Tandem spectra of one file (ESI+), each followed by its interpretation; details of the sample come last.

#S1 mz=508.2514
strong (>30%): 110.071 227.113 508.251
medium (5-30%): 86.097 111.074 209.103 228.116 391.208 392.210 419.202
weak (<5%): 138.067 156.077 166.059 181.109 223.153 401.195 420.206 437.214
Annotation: Ion C22H34N7O7+, likely [M+H]+ of C22H33N7O7; structure open. Observed at 2.2 min.
Annotated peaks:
- 86.097 C5H12N+
- 110.071 C5H8N3+
- 138.067 C6H8N3O+
- 156.077 C6H10N3O2+
- 391.208 C18H27N6O4+
- 419.202 C19H27N6O5+ (C3H7NO2 lost)
- 437.214 C19H29N6O6+ (C3H5NO lost)
- 508.251 precursor
Ranked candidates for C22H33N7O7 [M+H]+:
- CCC(C)C(NC(=O)CNC(=O)C1CCC(=O)N1)C(=O)NC(Cc1cnc[nH]1)C(=O)NC(C)C(=O)O (in silico), p=21%
- not listed, p=79%

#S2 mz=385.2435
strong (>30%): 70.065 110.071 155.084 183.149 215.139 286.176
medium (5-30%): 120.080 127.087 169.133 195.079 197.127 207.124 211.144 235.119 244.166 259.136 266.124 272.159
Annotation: Ion C18H33N4O5+, likely [M+H]+ of C18H32N4O5; structure open. Observed at 2.3 min.
Annotated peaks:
- 70.065 C4H8N+
- 110.071 C5H8N3+
- 120.080 C8H10N+
- 127.087 C6H11N2O+
- 155.084 C12H11+
- 169.133 C9H17N2O+
- 183.149 C10H19N2O+
- 197.127 C10H17N2O2+
- 211.144 C11H19N2O2+
- 215.139 C10H19N2O3+
- 244.166 C11H22N3O3+
- 272.159 C12H22N3O4+
- 286.176 C13H24N3O4+ (C5H9NO lost)

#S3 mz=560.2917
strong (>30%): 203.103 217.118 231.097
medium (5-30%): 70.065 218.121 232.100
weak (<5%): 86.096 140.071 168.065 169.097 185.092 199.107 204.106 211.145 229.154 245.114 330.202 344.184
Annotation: Ion C24H42N5O10+, likely [M+H]+ of C24H41N5O10; structure open. Class: Polypeptides. Observed at 2.4 min.
Annotated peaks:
- 70.065 C4H8N+
- 203.103 C8H15N2O4+
- 217.118 C9H17N2O4+
- 231.097 C9H15N2O5+
- 330.202 C15H28N3O5+
Ranked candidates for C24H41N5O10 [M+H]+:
- CCC(C)C(NC(=O)C(CCC(=O)O)NC(=O)C(N)C(C)O)C(=O)N1CCCC1C(=O)NC(C(=O)O)C(C)O (in silico), p=12%
- CC(C)CC(NC(=O)C(CCC(=O)O)NC(=O)C(N)C(C)O)C(=O)N1CCCC1C(=O)NC(C(=O)O)C(C)O (in silico), p=7%
- not listed, p=81%

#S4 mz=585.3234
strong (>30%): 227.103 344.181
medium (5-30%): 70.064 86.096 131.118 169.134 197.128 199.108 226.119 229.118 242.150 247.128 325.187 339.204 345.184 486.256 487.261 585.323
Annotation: Ion C26H45N6O9+, likely [M+H]+ of C26H44N6O9; structure open. Observed at 2.5 min.
Annotated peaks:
- 70.064 C4H8N+
- 86.096 C5H12N+
- 131.118 C6H15N2O+
- 169.134 C9H17N2O+
- 197.128 C10H17N2O2+
- 199.108 C9H15N2O3+
- 226.119 C10H16N3O3+
- 242.150 C11H20N3O3+
- 339.204 C16H27N4O4+
- 344.181 C15H26N3O6+
- 486.256 C21H36N5O8+ (C5H9NO lost)
- 585.323 precursor

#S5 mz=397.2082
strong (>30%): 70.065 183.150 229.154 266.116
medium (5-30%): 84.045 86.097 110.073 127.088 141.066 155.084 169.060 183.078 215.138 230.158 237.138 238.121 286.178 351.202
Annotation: Ion C18H29N4O6+, likely [M+H]+ of C18H28N4O6; structure open. Observed at 2.7 min.
Annotated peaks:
- 70.065 C4H8N+
- 84.045 C4H6NO+
- 86.097 C5H12N+
- 141.066 C6H9N2O2+
- 155.084 C12H11+
- 169.060 C7H9N2O3+
- 183.150 C10H19N2O+
- 215.138 C10H19N2O3+
- 229.154 C11H21N2O3+
- 237.138 C16H17N2+
- 238.121 C16H16NO+
- 351.202 C17H27N4O4+ (CH2O2 lost)
Ranked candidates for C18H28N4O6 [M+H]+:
- CCC(C)C(NC(=O)C1CCCN1C(=O)CNC(=O)C1CCC(=O)N1)C(=O)O (in silico), p=12%
- CC(C)CC(NC(=O)C1CCCN1C(=O)CNC(=O)C1CCC(=O)N1)C(=O)O (in silico), p=6%
- not listed, p=82%

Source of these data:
MS platform: impact
Preparation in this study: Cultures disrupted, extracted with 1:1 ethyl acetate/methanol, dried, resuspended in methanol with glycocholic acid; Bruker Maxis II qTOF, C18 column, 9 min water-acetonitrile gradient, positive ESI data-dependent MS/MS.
Medium: LB
Time: 72 h
Run type: medium control
Setting: static 24-well plate, 37 C
Dataset: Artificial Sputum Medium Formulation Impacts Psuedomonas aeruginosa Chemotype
Tags: artificial sputum medium, ASM, Biofilm
MassIVE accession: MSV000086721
